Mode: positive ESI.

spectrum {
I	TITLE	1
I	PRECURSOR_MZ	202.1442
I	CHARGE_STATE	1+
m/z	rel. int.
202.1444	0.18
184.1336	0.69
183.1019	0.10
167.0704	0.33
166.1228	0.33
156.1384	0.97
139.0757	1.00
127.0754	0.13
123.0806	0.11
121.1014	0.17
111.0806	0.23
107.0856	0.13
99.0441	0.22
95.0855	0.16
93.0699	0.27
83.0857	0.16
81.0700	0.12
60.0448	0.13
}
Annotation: Likely formula C10H19NO3 ([M+H]+, ion C10H20NO3+). Retention time: 117 s.
Annotated peaks: m/z 60.0448 C2H6NO+; m/z 81.0700 C6H9+; m/z 83.0857 C6H11+; m/z 93.0699 C7H9+; m/z 95.0855 C7H11+; m/z 99.0441 C5H7O2+; m/z 107.0856 C8H11+ (C2H9NO3 lost); m/z 111.0806 C7H11O+ (C3H9NO2 lost); m/z 121.1014 C9H13+ (CH7NO3 lost); m/z 123.0806 C8H11O+ (C2H9NO2 lost); m/z 127.0754 C7H11O2+ (C3H9NO lost); m/z 139.0757 C8H11O2+ (C2H9NO lost); m/z 156.1384 C9H18NO+ (CH2O2 lost); m/z 166.1228 C10H16NO+ (2 H2O lost); m/z 184.1336 C10H18NO2+ (H2O lost); m/z 202.1444 C10H20NO3+ precursor

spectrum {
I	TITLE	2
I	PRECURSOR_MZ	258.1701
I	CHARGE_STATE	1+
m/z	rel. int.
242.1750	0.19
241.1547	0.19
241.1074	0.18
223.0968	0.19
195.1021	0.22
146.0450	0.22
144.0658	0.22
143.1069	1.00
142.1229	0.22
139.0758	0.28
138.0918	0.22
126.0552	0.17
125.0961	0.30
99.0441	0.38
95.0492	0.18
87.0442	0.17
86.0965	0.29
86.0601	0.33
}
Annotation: The ion is C13H24NO4+. Retention time: 117 s.
Annotated peaks: m/z 87.0442 C4H7O2+; m/z 95.0492 C6H7O+; m/z 99.0441 C5H7O2+; m/z 125.0961 C8H13O+; m/z 139.0758 C8H11O2+; m/z 143.1069 C8H15O2+; m/z 195.1021 C11H15O3+ (C2H9NO lost)

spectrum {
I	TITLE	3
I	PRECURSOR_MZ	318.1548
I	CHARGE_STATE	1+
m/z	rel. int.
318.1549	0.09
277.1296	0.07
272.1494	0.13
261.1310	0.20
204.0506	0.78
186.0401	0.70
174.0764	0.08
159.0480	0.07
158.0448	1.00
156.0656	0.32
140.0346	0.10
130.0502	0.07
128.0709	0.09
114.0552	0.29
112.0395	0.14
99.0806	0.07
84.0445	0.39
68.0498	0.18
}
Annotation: Likely formula C14H23NO7 ([M+H]+, ion C14H24NO7+). Likely class: Carboxylic acids and derivatives. Retention time: 118 s.
Annotated peaks: m/z 68.0498 C4H6N+; m/z 84.0445 C4H6NO+; m/z 99.0806 C6H11O+; m/z 112.0395 C5H6NO2+; m/z 114.0552 C5H8NO2+; m/z 128.0709 C6H10NO2+; m/z 130.0502 C5H8NO3+; m/z 140.0346 C6H6NO3+; m/z 156.0656 C7H10NO3+; m/z 158.0448 C6H8NO4+; m/z 174.0764 C7H12NO4+; m/z 186.0401 C7H8NO5+; m/z 204.0506 C7H10NO6+; m/z 272.1494 C13H22NO5+ (CH2O2 lost); m/z 318.1549 C14H24NO7+ precursor

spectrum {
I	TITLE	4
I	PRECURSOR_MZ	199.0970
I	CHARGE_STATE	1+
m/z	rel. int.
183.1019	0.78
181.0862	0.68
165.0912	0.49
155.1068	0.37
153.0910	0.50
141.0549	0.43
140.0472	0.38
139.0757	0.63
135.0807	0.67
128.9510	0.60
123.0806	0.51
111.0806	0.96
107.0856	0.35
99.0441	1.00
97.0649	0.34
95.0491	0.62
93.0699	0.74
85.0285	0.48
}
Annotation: Formula only (level 4): C10H14O4, [M+H]+. Retention time: 117 s.
Annotated peaks: m/z 85.0285 C4H5O2+; m/z 93.0699 C7H9+; m/z 95.0491 C6H7O+; m/z 97.0649 C6H9O+; m/z 99.0441 C5H7O2+; m/z 107.0856 C8H11+ (C2H4O4 lost); m/z 111.0806 C7H11O+ (C3H4O3 lost); m/z 123.0806 C8H11O+ (C2H4O3 lost); m/z 135.0807 C9H11O+ (CH2O2 + H2O lost); m/z 139.0757 C8H11O2+ (C2H4O2 lost); m/z 140.0472 C7H8O3+•; m/z 141.0549 C7H9O3+ (C3H6O lost); m/z 153.0910 C9H13O2+ (CH2O2 lost); m/z 155.1068 C9H15O2+ (CO2 lost); m/z 181.0862 C10H13O3+ (H2O lost)

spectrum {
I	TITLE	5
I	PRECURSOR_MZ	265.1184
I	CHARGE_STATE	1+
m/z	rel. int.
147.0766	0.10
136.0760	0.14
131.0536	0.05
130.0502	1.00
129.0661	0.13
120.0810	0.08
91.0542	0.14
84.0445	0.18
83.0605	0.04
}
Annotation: Putatively Phenylacetylglutamine (C13H16N2O4, [M+H]+): NC(=O)CCC(NC(=O)Cc1ccccc1)C(=O)O. Retention time: 117 s.
Annotated peaks: m/z 83.0605 C4H7N2+; m/z 84.0445 C4H6NO+; m/z 91.0542 C7H7+ benzyl/tropylium; m/z 129.0661 C5H9N2O2+; m/z 130.0502 C5H8NO3+ (*C(CCC(N)=O)C(=O)O); m/z 136.0760 C8H10NO+ (*NC(=O)Cc1ccccc1); m/z 147.0766 C5H11N2O3+ (*NC(CCC(N)=O)C(=O)O)

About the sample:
Source: Homo sapiens
Instrument: Q Exactive
Study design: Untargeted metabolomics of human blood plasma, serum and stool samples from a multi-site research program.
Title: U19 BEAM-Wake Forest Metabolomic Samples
